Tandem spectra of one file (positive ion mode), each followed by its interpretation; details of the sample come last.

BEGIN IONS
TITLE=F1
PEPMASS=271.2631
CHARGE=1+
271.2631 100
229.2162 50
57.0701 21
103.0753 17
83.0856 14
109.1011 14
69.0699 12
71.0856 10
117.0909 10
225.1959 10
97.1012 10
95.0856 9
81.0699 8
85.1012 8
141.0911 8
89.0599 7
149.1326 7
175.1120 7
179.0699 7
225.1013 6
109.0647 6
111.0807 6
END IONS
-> Peaks explained: 229.2162 C14H29O2+, 57.0701 C4H9+. Ion C17H35O2+, likely [M+H]+ of C17H34O2; structure open. Estimated probability 0.91. It comes off at 11.3 min.
Chance of each structure for C17H34O2 [M+H]+: 0.19 Isopropyl myristate, CCCCCCCCCCCCCC(=O)OC(C)C; 0.06 Propyl tetradecanoate, CCCCCCCCCCCCCC(=O)OCCC; 0.75 other

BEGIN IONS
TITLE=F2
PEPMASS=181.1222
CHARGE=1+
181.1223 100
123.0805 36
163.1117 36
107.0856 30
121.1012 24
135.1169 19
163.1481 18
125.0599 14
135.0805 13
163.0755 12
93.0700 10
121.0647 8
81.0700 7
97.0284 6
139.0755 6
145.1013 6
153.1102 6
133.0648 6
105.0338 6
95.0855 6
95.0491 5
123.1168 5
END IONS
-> Assigned ions: 163.1117 C11H15O+, 135.1169 C10H15+, 123.0805 C8H11O+, 107.0856 C8H11+. Ion formula C11H17O2+; adduct and structure open. Estimated probability 1.00. It comes off at 11.4 min.

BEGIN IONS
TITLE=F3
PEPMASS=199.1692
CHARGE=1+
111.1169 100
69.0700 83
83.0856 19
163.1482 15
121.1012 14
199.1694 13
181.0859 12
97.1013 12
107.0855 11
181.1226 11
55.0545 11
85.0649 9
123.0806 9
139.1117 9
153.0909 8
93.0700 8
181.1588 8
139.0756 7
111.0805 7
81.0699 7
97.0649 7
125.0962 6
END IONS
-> Main product ions: 163.1482 C12H19+, 111.1169 C8H15+, 107.0855 C8H11+, 97.1013 C7H13+, 83.0856 C6H11+, 69.0700 C5H9+. Ion formula C12H23O2+; adduct and structure open. Estimated probability 1.00. It comes off at 11.4 min.

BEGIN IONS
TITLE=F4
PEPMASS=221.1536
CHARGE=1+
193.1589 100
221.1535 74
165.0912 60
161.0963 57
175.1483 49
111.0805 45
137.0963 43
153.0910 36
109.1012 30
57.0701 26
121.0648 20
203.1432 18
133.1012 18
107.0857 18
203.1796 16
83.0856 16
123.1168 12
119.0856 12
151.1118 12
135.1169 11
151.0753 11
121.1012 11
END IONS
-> Fragment formulas: 193.1589 C13H21O+, 165.0912 C10H13O2+. Ion C14H21O2+, likely [M+H]+ of C14H20O2; structure open. Estimated probability 0.75. It comes off at 11.4 min.
Chance of each structure for C14H20O2 [M+H]+: 0.09 2,6-Di-tert-butyl-1,4-benzoquinone, CC(C)(C)C1=CC(=O)C=C(C(C)(C)C)C1=O; 0.04 3,5-Di-tert-butyl-o-benzoquinone, CC(C)(C)C1=CC(=O)C(=O)C(C(C)(C)C)=C1; 0.04 CC(C)(C)C1=CC(=O)C(C(C)(C)C)=CC1=O; 0.83 other

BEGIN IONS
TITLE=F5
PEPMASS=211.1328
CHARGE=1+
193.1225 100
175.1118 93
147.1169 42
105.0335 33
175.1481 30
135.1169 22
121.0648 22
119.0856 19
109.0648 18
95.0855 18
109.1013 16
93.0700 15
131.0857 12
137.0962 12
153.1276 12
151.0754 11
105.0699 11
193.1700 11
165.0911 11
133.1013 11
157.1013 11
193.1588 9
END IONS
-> Assigned ions: 193.1225 C12H17O2+, 175.1118 C12H15O+, 147.1169 C11H15+, 135.1169 C10H15+, 121.0648 C8H9O+, 105.0335 C7H5O+. Ion C12H19O3+, likely [M+H]+ of C12H18O3; structure open. Estimated probability 0.88. It comes off at 11.4 min.

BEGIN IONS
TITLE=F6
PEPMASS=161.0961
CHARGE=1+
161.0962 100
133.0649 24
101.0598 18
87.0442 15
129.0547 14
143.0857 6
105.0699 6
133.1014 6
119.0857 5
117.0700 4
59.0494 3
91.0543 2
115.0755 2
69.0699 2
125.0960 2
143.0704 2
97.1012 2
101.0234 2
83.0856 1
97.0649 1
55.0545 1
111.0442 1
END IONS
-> Ion formula C11H13O+; adduct and structure open. Estimated probability 0.94. It comes off at 11.4 min.

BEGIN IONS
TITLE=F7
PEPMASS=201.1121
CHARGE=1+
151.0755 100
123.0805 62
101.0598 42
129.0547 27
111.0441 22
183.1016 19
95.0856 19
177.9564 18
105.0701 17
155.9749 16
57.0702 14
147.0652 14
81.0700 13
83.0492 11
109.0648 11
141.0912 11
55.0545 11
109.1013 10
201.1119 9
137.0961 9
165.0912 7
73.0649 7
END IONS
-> Assigned ions: 151.0755 C9H11O2+, 123.0805 C8H11O+. Ion formula C10H17O4+; adduct and structure open. Estimated probability 1.00. It comes off at 11.4 min.

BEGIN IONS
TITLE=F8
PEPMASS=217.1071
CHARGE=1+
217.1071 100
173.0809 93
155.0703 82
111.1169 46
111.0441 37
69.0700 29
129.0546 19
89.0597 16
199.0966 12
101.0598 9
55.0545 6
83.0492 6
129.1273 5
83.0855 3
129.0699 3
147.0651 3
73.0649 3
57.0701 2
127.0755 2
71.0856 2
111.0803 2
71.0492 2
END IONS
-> Assigned ions: 173.0809 C8H13O4+, 155.0703 C8H11O3+, 129.0546 C6H9O3+, 111.1169 C8H15+, 111.0441 C6H7O2+, 69.0700 C5H9+. Ion formula probably C10H17O5+. Estimated probability 0.82. It comes off at 11.5 min.

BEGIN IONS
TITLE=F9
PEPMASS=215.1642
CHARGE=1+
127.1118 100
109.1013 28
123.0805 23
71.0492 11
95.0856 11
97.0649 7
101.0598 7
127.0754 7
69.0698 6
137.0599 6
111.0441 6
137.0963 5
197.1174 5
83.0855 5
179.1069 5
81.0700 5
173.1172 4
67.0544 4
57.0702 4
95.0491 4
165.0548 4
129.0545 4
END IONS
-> Peaks explained: 127.1118 C8H15O+, 109.1013 C8H13+, 101.0598 C5H9O2+, 97.0649 C6H9O+, 95.0856 C7H11+, 71.0492 C4H7O+. Ion C12H23O3+, likely [M+H]+ of C12H22O3; structure open. Estimated probability 0.91. It comes off at 11.5 min.

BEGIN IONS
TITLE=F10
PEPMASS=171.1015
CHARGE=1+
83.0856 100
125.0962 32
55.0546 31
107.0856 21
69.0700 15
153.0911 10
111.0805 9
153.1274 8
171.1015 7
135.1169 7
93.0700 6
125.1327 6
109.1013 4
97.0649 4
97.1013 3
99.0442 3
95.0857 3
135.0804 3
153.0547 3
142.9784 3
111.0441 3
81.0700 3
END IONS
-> Fragment formulas: 125.0962 C8H13O+, 107.0856 C8H11+, 83.0856 C6H11+, 55.0546 C4H7+. Ion formula C9H15O3+; adduct and structure open. Estimated probability 1.00. It comes off at 11.5 min.

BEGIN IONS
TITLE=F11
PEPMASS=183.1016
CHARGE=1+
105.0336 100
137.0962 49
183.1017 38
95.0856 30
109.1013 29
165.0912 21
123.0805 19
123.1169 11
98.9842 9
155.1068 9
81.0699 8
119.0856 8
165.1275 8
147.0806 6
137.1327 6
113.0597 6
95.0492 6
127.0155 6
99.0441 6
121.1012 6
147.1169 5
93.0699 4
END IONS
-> Assigned ions: 137.0962 C9H13O+, 105.0336 C7H5O+, 95.0856 C7H11+. Ion formula C10H15O3+; adduct and structure open. Estimated probability 0.99. It comes off at 11.6 min.

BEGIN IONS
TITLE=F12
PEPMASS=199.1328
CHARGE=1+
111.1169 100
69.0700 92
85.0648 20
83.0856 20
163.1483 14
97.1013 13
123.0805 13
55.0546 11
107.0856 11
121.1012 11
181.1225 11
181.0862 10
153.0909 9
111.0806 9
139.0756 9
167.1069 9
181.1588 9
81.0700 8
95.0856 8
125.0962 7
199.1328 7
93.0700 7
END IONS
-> Ion formula C11H19O3+; adduct and structure open. Estimated probability 0.99. It comes off at 11.6 min.

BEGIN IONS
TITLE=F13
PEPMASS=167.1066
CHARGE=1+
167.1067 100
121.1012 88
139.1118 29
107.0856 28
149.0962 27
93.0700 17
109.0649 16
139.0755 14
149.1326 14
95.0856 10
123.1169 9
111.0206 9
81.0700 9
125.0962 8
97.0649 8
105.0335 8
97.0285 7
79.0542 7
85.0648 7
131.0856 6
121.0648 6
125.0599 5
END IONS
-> Fragments: 139.1118 C9H15O+, 107.0856 C8H11+. Ion formula C10H15O2+; adduct and structure open. May be an in-source fragment. Estimated probability 1.00. It comes off at 11.6 min.

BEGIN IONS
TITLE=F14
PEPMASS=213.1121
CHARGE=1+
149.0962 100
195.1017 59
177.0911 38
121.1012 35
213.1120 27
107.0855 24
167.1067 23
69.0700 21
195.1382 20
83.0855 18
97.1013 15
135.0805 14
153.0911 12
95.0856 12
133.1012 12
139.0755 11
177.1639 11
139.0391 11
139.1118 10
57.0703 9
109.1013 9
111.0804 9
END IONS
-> Fragments: 195.1017 C11H15O3+, 177.0911 C11H13O2+, 167.1067 C10H15O2+, 149.0962 C10H13O+, 107.0855 C8H11+, 69.0700 C5H9+. Ion C11H17O4+, likely [M+H]+ of C11H16O4; structure open. Estimated probability 0.82. It comes off at 11.6 min.

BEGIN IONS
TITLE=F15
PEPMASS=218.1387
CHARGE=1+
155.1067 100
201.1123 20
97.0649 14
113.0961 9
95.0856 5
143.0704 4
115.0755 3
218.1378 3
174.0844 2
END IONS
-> Fragment formulas: 201.1123 C10H17O4+, 155.1067 C9H15O2+, 143.0704 C7H11O3+, 113.0961 C7H13O+, 97.0649 C6H9O+, 95.0856 C7H11+. Ion formula C10H20NO4+; adduct and structure open. Estimated probability 1.00. It comes off at 11.6 min.

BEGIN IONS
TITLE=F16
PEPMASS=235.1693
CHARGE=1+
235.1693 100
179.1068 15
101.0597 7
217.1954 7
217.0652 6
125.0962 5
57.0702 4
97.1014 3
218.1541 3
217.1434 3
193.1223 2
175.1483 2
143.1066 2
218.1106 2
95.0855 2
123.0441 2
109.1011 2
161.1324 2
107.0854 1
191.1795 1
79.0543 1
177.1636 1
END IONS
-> Assigned ions: 179.1068 C11H15O2+, 125.0962 C8H13O+, 101.0597 C5H9O2+, 57.0702 C4H9+. Ion C15H23O2+, likely [M+H]+ of C15H22O2; structure open. Estimated probability 0.93. It comes off at 11.6 min.

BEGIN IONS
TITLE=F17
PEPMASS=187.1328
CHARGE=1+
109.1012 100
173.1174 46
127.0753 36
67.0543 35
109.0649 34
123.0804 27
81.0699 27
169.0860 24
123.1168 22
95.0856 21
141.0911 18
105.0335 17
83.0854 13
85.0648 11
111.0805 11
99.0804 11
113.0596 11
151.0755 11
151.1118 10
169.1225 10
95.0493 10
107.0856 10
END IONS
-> Fragment formulas: 173.1174 C9H17O3+, 127.0753 C7H11O2+, 109.1012 C8H13+. Ion formula C10H19O3+; adduct and structure open. Estimated probability 1.00. It comes off at 11.7 min.

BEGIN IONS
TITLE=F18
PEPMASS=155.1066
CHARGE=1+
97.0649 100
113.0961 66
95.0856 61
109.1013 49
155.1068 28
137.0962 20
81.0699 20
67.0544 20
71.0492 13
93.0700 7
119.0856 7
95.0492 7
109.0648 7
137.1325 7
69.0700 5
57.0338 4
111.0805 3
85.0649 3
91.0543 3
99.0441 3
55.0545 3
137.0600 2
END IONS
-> Fragments: 113.0961 C7H13O+, 97.0649 C6H9O+, 95.0856 C7H11+. Ion C9H15O2+, likely [M+H]+ of C9H14O2; structure open. Estimated probability 0.87. It comes off at 11.7 min.

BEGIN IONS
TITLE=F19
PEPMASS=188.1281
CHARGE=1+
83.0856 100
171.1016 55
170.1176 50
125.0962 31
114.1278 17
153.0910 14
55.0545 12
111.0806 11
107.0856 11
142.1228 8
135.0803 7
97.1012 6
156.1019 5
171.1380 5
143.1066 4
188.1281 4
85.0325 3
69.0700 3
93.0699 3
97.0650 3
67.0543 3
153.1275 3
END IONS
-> Fragments: 171.1016 C9H15O3+, 170.1176 C9H16NO2+, 125.0962 C8H13O+, 83.0856 C6H11+. Ion formula C9H18NO3+; adduct and structure open. Estimated probability 1.00. It comes off at 11.7 min.

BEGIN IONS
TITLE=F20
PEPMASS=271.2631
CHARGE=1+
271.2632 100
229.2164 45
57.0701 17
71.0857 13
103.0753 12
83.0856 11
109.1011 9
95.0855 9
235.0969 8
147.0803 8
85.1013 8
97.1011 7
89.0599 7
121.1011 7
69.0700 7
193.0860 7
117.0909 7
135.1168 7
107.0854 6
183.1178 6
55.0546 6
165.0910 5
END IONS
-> Peaks explained: 229.2164 C14H29O2+, 109.1011 C8H13+, 103.0753 C5H11O2+, 83.0856 C6H11+, 71.0857 C5H11+, 57.0701 C4H9+. Ion C17H35O2+, likely [M+H]+ of C17H34O2; structure open. Likely class: Fatty Acyls. Estimated probability 0.92. It comes off at 11.7 min.
Chance of each structure for C17H34O2 [M+H]+: 0.19 Isopropyl myristate, CCCCCCCCCCCCCC(=O)OC(C)C; 0.06 Propyl tetradecanoate, CCCCCCCCCCCCCC(=O)OCCC; 0.75 other

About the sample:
Listed for the study as a whole: Synechococcus, environmental samples
Mass spectrometer: Q Exactive HF
Preparation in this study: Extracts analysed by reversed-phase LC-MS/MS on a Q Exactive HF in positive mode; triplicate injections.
Method: positive mode LC-MS/MS, Q Exactive HF
Material: algae extract
Data set: DOM Interlab-LCMS 2021 - Lab24
